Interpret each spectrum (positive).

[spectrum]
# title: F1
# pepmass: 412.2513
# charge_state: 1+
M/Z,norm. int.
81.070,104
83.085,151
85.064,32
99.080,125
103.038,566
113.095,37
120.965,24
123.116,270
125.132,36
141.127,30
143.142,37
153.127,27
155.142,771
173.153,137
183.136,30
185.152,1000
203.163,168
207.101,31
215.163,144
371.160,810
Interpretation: Ion C18H38NO9+, likely [M+NH4]+ of C18H34O9; structure open. (p = 0.94). Retention time: 11.1 min.
Assigned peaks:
81.070 C6H9+
83.085 C6H11+
99.080 C6H11O+
103.038 C4H7O3+
123.116 C9H15+
155.142 C10H19O+
173.153 C10H21O2+
185.152 C11H21O2+
203.163 C11H23O3+
215.163 C12H23O3+ (loss of C6H15NO6)

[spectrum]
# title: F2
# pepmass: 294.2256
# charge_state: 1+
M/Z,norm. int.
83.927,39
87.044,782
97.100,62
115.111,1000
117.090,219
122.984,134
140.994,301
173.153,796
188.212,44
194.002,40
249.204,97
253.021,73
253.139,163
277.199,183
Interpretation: Ion C14H32NO5+, likely [M+NH4]+ of C14H28O5; structure open. (p = 0.96). Retention time: 9.6 min.
Candidates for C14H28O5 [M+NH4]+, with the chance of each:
2-[2-(2-butoxypropoxy)propoxy]propyl formate, CCCCOC(C)COC(C)COC(C)COC=O (0.09)
CCCCOCC(C)OCC(C)OCC(C)OC=O (in silico) (0.07)
CCCCOCCCOCCCOCCCOC=O (in silico) (0.03)
2-[2-(2-butan-2-yloxypropoxy)propoxy]propyl formate, CCC(C)OC(C)COC(C)COC(C)COC=O (0.03)
something else (0.78)
Assigned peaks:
87.044 C4H7O2+
97.100 C7H13+ (loss of C7H19NO5)
115.111 C7H15O+ (loss of C7H17NO4)
117.090 C6H13O2+ (loss of C8H19NO3)
173.153 C10H21O2+ (loss of C4H11NO3)
249.204 C13H29O4+ (loss of CH3NO)
277.199 C14H29O5+ (loss of NH3)

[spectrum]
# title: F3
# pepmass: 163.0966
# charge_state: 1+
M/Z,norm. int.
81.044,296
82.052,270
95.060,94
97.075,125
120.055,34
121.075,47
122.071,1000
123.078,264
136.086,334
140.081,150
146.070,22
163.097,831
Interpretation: The ion is C8H11N4+. (p = 1.00). Retention time: 11.0 min.
Assigned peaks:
81.044 C4H5N2+ (loss of C4H6N2)
95.060 C5H7N2+ (loss of C3H4N2)
97.075 C5H9N2+ (loss of C3H2N2)
121.075 C7H9N2+ (loss of CH2N2)
122.071 C6H8N3+ (loss of C2H3N)
123.078 C6H9N3+•
136.086 C7H10N3+ (loss of HCN)
163.097 precursor

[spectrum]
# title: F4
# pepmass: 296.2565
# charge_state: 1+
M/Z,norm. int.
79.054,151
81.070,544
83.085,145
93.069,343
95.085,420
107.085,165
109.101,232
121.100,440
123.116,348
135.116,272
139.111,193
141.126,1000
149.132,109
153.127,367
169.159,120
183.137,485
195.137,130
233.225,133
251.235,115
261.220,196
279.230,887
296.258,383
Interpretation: The ion is C18H34NO2+. (p = 1.00). Retention time: 10.1 min.
Assigned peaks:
79.054 C6H7+
81.070 C6H9+
83.085 C6H11+
93.069 C7H9+
95.085 C7H11+
107.085 C8H11+ (loss of C10H23NO2)
109.101 C8H13+ (loss of C10H21NO2)
121.100 C9H13+ (loss of C9H21NO2)
123.116 C9H15+ (loss of C9H19NO2)
135.116 C10H15+ (loss of C8H19NO2)
139.111 C9H15O+ (loss of C9H19NO)
141.126 C9H17O+ (loss of C9H17NO)
149.132 C11H17+ (loss of C7H17NO2)
153.127 C10H17O+ (loss of C8H17NO)
169.159 C11H21O+ (loss of C7H13NO)
183.137 C11H19O2+ (loss of C7H15N)
195.137 C12H19O2+ (loss of C6H15N)
233.225 C17H29+ (loss of CH5NO2)
251.235 C17H31O+ (loss of CH3NO)
261.220 C18H29O+ (loss of H2O + NH3)
279.230 C18H31O2+ (loss of NH3)
296.258 precursor

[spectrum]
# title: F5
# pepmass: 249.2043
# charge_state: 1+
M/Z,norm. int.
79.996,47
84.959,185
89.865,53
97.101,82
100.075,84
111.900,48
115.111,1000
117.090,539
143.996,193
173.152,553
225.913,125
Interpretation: Ion C13H29O4+, likely [M+H]+ of C13H28O4; structure open. Likely class: Organooxygen compounds. (p = 0.99). Retention time: 7.7 min.
Candidates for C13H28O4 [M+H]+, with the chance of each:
Tri(propylene glycol) butyl ether, CCCCOCC(C)OCC(C)OCC(C)O (0.30)
2-[2-(2-butoxypropoxy)propoxy]propan-1-ol, CCCCOC(C)COC(C)COC(C)CO (0.08)
1-[1-(2-butoxypropoxy)propan-2-yloxy]propan-2-ol, CCCCOC(C)COCC(C)OCC(C)O (0.04)
something else (0.58)
Assigned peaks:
97.101 C7H13+ (loss of C6H16O4)
115.111 C7H15O+ (loss of C6H14O3)
117.090 C6H13O2+ (loss of C7H16O2)
173.152 C10H21O2+ (loss of C3H8O2)

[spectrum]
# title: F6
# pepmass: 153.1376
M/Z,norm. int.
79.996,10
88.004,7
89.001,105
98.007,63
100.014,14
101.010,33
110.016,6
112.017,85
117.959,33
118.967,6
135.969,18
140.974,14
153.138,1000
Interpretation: Unknown. Retention time: 9.6 min.

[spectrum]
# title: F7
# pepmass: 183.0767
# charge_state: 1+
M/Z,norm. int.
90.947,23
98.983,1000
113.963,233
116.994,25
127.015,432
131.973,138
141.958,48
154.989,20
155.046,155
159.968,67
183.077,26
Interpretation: [M+H]+ of C6H15O4P: Triethyl phosphate, CCOP(=O)(OCC)OCC. Likely class: Organic phosphoric acids and derivatives. (p = 0.97). Retention time: 5.0 min.
Candidates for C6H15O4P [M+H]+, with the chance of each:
Triethyl phosphate, CCOP(=O)(OCC)OCC (0.97)
something else (0.03)
Assigned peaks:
98.983 H4O4P+ (loss of C6H12)
127.015 C2H8O4P+ (loss of C4H8)
155.046 C4H12O4P+ (loss of C2H4)
183.077 precursor

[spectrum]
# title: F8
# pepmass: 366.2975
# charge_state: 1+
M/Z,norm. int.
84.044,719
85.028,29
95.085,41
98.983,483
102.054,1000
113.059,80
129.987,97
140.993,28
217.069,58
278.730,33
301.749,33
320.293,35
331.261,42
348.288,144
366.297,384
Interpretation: The ion is C22H40NO3+. (p = 0.99). Retention time: 11.0 min.
Assigned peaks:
84.044 C4H6NO+
95.085 C7H11+
102.054 C4H8NO2+
113.059 C6H9O2+
331.261 C22H35O2+ (loss of H2O + NH3)
348.288 C22H38NO2+ (loss of H2O)
366.297 precursor

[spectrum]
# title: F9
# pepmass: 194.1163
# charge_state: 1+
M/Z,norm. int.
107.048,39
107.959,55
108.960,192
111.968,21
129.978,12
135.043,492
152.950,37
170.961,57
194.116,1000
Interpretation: The ion is C11H16NO2+. (p = 0.96). Retention time: 10.1 min.
Candidates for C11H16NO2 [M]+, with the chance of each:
(4-carboxyphenyl)methyl-trimethylazanium, C[N+](C)(C)Cc1ccc(C(=O)O)cc1 (0.30)
something else (0.70)
Assigned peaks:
107.048 C7H7O+ (loss of C4H9NO)
135.043 C8H7O2+ (loss of C3H9N)
194.116 precursor

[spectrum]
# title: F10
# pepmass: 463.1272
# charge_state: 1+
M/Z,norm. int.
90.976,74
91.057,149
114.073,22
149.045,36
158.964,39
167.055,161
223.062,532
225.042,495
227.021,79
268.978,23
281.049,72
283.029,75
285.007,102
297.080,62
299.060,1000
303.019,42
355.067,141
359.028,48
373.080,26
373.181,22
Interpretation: The ion is C23H22F3N2O3S+. (p = 0.99). Retention time: 10.8 min.
Assigned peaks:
91.057 C4H11S+
281.049 C16H7F2N2O+ (loss of C7H15FO2S)
297.080 C20H10FN2+ (loss of C3H12F2O3S)
299.060 C16H9F2N2O2+ (loss of C7H13FOS)
303.019 C15H6F3N2S+ (loss of C8H16O3)
359.028 C17H9F2N2O3S+ (loss of C6H13F)

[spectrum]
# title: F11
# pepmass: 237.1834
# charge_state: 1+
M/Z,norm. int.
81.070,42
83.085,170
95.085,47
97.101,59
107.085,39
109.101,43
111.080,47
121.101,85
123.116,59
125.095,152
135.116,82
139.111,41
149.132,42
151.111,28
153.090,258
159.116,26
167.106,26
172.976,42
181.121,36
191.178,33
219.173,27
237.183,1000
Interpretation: The ion is C15H25O2+. (p = 1.00). Retention time: 10.6 min.
Assigned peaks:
81.070 C6H9+ (loss of C9H16O2)
83.085 C6H11+ (loss of C9H14O2)
95.085 C7H11+ (loss of C8H14O2)
97.101 C7H13+ (loss of C8H12O2)
107.085 C8H11+ (loss of C7H14O2)
109.101 C8H13+ (loss of C7H12O2)
111.080 C7H11O+ (loss of C8H14O)
121.101 C9H13+ (loss of C6H12O2)
123.116 C9H15+ (loss of C6H10O2)
125.095 C8H13O+ (loss of C7H12O)
135.116 C10H15+ (loss of C5H10O2)
139.111 C9H15O+ (loss of C6H10O)
149.132 C11H17+ (loss of C4H8O2)
151.111 C10H15O+ (loss of C5H10O)
153.090 C9H13O2+ (loss of C6H12)
159.116 C12H15+ (loss of C3H10O2)
167.106 C10H15O2+ (loss of C5H10)
181.121 C11H17O2+ (loss of C4H8)
191.178 C14H23+ (loss of CH2O2)
219.173 C15H23O+ (loss of H2O)
237.183 precursor

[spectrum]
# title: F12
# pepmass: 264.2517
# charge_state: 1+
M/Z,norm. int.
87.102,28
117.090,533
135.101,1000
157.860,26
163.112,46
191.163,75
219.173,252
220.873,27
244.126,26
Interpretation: Ion C14H34NO3+, likely [M+NH4]+ of C14H30O3; structure open. (p = 0.96). Retention time: 10.2 min.
Candidates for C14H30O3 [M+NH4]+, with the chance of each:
CC(C)(C)OCCCOCCCOC(C)(C)C (0.12)
something else (0.88)
Assigned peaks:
117.090 C6H13O2+ (loss of C8H21NO)
135.101 C6H15O3+ (loss of C8H19N)
191.163 C10H23O3+ (loss of C4H11N)

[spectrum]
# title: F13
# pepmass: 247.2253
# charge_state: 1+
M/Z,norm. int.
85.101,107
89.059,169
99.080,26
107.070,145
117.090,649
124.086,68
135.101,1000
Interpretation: Ion C14H31O3+, likely [M+H]+ of C14H30O3; structure open. (p = 0.95). Retention time: 10.2 min.
Candidates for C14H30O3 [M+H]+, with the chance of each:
1-[2-(2-ethoxyethoxy)ethoxy]octane, CCCCCCCCOCCOCCOCC (0.27)
something else (0.73)
Assigned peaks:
85.101 C6H13+ (loss of C8H18O3)
107.070 C4H11O3+ (loss of C10H20)
117.090 C6H13O2+ (loss of C8H18O)
135.101 C6H15O3+ (loss of C8H16)

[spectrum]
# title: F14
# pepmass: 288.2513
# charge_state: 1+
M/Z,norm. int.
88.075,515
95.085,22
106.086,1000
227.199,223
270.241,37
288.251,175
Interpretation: [M+H]+ of C16H33NO3: Lauryl diethanolamide, CCCCCCCCCCCC(=O)N(CCO)CCO, or an isomer much like it. Likely class: Fatty Acyls. (p = 0.99). Retention time: 9.4 min.
Candidates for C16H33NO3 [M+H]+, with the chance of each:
Lauryl diethanolamide, CCCCCCCCCCCC(=O)N(CCO)CCO (0.16)
something else (0.84)
Assigned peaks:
88.075 C4H10NO+
106.086 C4H12NO2+ (loss of C12H22O)
227.199 C14H27O2+ (loss of C2H7NO)
288.251 precursor

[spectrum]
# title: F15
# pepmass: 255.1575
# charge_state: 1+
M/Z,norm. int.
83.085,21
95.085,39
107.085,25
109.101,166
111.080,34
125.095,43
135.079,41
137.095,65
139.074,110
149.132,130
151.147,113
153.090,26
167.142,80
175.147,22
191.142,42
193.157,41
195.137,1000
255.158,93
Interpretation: The ion is C14H23O4+. (p = 0.99). Retention time: 8.2 min.
Assigned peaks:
109.101 C8H13+ (loss of C6H10O4)
125.095 C8H13O+ (loss of C6H10O3)
135.079 C9H11O+ (loss of C5H12O3)
137.095 C9H13O+ (loss of C5H10O3)
139.074 C8H11O2+ (loss of C6H12O2)
149.132 C11H17+ (loss of C3H6O4)
151.147 C11H19+ (loss of C3H4O4)
167.142 C11H19O+ (loss of C3H4O3)
191.142 C13H19O+ (loss of CH2O2 + H2O)
193.157 C13H21O+ (loss of CH2O3)
195.137 C12H19O2+ (loss of C2H4O2)
255.158 precursor

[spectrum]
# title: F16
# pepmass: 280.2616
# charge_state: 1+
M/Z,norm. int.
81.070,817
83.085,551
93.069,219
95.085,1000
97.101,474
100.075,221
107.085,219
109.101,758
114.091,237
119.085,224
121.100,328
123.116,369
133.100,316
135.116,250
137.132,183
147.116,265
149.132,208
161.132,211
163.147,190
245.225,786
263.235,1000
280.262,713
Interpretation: The ion is C18H34NO+. (p = 0.99). Retention time: 10.8 min.
Assigned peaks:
81.070 C6H9+ (loss of C12H25NO)
83.085 C6H11+ (loss of C12H23NO)
93.069 C7H9+ (loss of C11H25NO)
95.085 C7H11+ (loss of C11H23NO)
97.101 C7H13+ (loss of C11H21NO)
100.075 C5H10NO+ (loss of C13H24)
107.085 C8H11+ (loss of C10H23NO)
109.101 C8H13+ (loss of C10H21NO)
114.091 C6H12NO+ (loss of C12H22)
119.085 C9H11+ (loss of C9H23NO)
121.100 C9H13+ (loss of C9H21NO)
123.116 C9H15+ (loss of C9H19NO)
133.100 C10H13+ (loss of C8H21NO)
135.116 C10H15+ (loss of C8H19NO)
137.132 C10H17+ (loss of C8H17NO)
147.116 C11H15+ (loss of C7H19NO)
149.132 C11H17+ (loss of C7H17NO)
163.147 C12H19+ (loss of C6H15NO)
245.225 C18H29+ (loss of H2O + NH3)
263.235 C18H31O+ (loss of NH3)
280.262 precursor

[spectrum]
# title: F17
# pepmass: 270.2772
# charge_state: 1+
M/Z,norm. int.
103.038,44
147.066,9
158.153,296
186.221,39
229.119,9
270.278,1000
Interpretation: The ion is C17H36NO+. (p = 1.00). Retention time: 11.1 min.
Candidates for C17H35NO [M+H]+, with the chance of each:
N-octylnonanamide, CCCCCCCCNC(=O)CCCCCCCC (0.21)
something else (0.79)
Assigned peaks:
158.153 C9H20NO+ (loss of C8H16)
186.221 C12H28N+ (loss of C5H8O)
270.278 precursor

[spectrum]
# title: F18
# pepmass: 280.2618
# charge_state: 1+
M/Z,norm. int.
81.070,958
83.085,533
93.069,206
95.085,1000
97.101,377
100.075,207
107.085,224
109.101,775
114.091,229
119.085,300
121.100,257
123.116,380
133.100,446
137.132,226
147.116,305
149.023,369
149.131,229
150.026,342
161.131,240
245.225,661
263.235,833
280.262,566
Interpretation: The ion is C18H34NO+. (p = 0.99). Retention time: 9.9 min.
Assigned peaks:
81.070 C6H9+ (loss of C12H25NO)
83.085 C6H11+ (loss of C12H23NO)
93.069 C7H9+ (loss of C11H25NO)
95.085 C7H11+ (loss of C11H23NO)
97.101 C7H13+ (loss of C11H21NO)
100.075 C5H10NO+ (loss of C13H24)
107.085 C8H11+ (loss of C10H23NO)
109.101 C8H13+ (loss of C10H21NO)
114.091 C6H12NO+ (loss of C12H22)
119.085 C9H11+ (loss of C9H23NO)
121.100 C9H13+ (loss of C9H21NO)
123.116 C9H15+ (loss of C9H19NO)
133.100 C10H13+ (loss of C8H21NO)
137.132 C10H17+ (loss of C8H17NO)
147.116 C11H15+ (loss of C7H19NO)
149.131 C11H17+ (loss of C7H17NO)
245.225 C18H29+ (loss of H2O + NH3)
263.235 C18H31O+ (loss of NH3)
280.262 precursor

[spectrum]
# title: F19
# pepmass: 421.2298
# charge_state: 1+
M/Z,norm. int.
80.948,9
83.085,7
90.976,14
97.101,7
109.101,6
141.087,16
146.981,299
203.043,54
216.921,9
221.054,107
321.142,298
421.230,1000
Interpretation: Ion C18H39NaO7P+, likely [M+Na]+ of C18H39O7P; structure open. Likely class: Organic phosphoric acids and derivatives. (p = 1.00). Retention time: 10.4 min.
Candidates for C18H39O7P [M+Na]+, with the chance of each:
Tri(butoxyethyl)phosphate, CCCCOCCOP(=O)(OCCOCCCC)OCCOCCCC (0.17)
something else (0.83)
Assigned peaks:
141.087 C6H14NaO2+
146.981 C2H5NaO4P+
203.043 C6H13NaO4P+
221.054 C6H15NaO5P+
321.142 C12H27NaO6P+ (loss of C6H12O)
421.230 precursor

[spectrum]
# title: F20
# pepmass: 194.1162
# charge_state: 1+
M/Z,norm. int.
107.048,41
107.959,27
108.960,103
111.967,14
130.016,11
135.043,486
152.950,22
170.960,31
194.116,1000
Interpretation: The ion is C11H16NO2+. (p = 0.96). Retention time: 9.3 min.
Candidates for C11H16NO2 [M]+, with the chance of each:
(4-carboxyphenyl)methyl-trimethylazanium, C[N+](C)(C)Cc1ccc(C(=O)O)cc1 (0.30)
something else (0.70)
Assigned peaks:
107.048 C7H7O+ (loss of C4H9NO)
135.043 C8H7O2+ (loss of C3H9N)
194.116 precursor

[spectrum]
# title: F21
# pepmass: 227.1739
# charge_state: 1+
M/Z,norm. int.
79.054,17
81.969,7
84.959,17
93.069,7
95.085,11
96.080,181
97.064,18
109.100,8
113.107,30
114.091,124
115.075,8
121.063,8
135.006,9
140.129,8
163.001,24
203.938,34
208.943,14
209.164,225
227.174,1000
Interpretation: The ion is C12H23N2O2+. (p = 1.00). Retention time: 2.1 min.
Assigned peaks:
79.054 C6H7+ (loss of C6H16N2O2)
95.085 C7H11+ (loss of C5H12N2O2)
96.080 C6H10N+ (loss of C6H13NO2)
97.064 C6H9O+ (loss of C6H14N2O)
113.107 C6H13N2+ (loss of C6H10O2)
114.091 C6H12NO+ (loss of C6H11NO)
209.164 C12H21N2O+ (loss of H2O)
227.174 precursor

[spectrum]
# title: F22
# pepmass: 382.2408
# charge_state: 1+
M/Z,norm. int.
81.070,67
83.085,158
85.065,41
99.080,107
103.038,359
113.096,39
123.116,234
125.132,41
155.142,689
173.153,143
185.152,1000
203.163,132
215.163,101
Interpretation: Ion C17H36NO8+, likely [M+NH4]+ of C17H32O8; structure open. (p = 0.96). Retention time: 11.1 min.
Assigned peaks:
81.070 C6H9+
83.085 C6H11+
85.065 C5H9O+
99.080 C6H11O+
103.038 C4H7O3+
123.116 C9H15+
125.132 C9H17+
155.142 C10H19O+
173.153 C10H21O2+
185.152 C11H21O2+ (loss of C6H15NO6)
203.163 C11H23O3+ (loss of C6H13NO5)
215.163 C12H23O3+ (loss of C5H13NO5)

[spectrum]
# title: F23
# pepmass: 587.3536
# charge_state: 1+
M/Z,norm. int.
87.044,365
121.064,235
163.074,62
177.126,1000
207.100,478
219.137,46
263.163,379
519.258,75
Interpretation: [M+H]+ of C34H50O8; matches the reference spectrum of Cc1cc(CCC(=O)OCCOCCOCCOC(=O)CCc2cc(C)c(O)c(C(C)(C)C)c2)cc(C(C)(C)C)c1O. Retention time: 10.6 min.
Assigned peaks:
87.044 C4H7O2+
121.064 C8H9O+
163.074 C10H11O2+
177.126 C12H17O+ from *Cc1cc(C)c(O)c(C(C)(C)C)c1
207.100 C12H15O3+
219.137 C14H19O2+ from *C(=O)CCc1cc(C)c(O)c(C(C)(C)C)c1
263.163 C16H23O3+ from *CCOC(=O)CCc1cc(C)c(O)c(C(C)(C)C)c1

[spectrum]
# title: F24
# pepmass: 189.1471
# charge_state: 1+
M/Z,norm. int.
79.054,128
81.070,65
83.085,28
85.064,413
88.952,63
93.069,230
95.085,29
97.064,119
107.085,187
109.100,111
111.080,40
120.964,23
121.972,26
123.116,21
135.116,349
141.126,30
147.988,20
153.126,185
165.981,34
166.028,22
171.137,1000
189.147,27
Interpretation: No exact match. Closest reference: gamma-Decalactone, CCCCCCC1CCC(=O)O1 ([M+H]+ 171.1380), shifted by +18.0106 (+H2O). 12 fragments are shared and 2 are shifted. That gives C10H21O3+. Treat the relationship as a lead only. Retention time: 3.4 min.
Assigned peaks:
79.054 C6H7+ (loss of C4H14O3)
81.070 C6H9+ (loss of C4H12O3)
83.085 C6H11+ (loss of C4H10O3)
85.064 C5H9O+ (loss of C5H12O2)
93.069 C7H9+ (loss of C3H12O3)
95.085 C7H11+ (loss of C3H10O3)
97.064 C6H9O+ (loss of C4H12O2)
107.085 C8H11+ (loss of C2H10O3)
109.100 C8H13+ (loss of C2H8O3)
111.080 C7H11O+ (loss of C3H10O2)
135.116 C10H15+ (loss of 3 H2O)
153.126 C10H17O+ (loss of 2 H2O)
171.137 C10H19O2+ (loss of H2O)
189.147 precursor

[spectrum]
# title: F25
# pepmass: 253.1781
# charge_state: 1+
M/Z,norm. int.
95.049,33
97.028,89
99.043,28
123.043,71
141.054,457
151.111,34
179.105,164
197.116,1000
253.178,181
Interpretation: Ion C15H25O3+, likely [M+H]+ of C15H24O3; structure open. (p = 0.94). Retention time: 9.8 min.
Candidates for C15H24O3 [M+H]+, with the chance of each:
5,7-ditert-butyl-8-oxabicyclo[3.2.1]octane-3,6-dione, CC(C)(C)C1C(=O)C2(C(C)(C)C)CC(=O)CC1O2 (0.09)
CC(C)(C)CC(=O)C=CC=CC(=O)OC(C)(C)C (in silico) (0.04)
something else (0.87)
Assigned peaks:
97.028 C5H5O2+ (loss of C10H20O)
123.043 C7H7O2+ (loss of C8H18O)
141.054 C7H9O3+ (loss of C8H16)
179.105 C11H15O2+ (loss of C4H10O)
197.116 C11H17O3+ (loss of C4H8)
253.178 precursor

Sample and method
Mass spectrometer: Q Exactive
Run type: blank
Study: IIN - MART2018 Sea Spray Aerosol
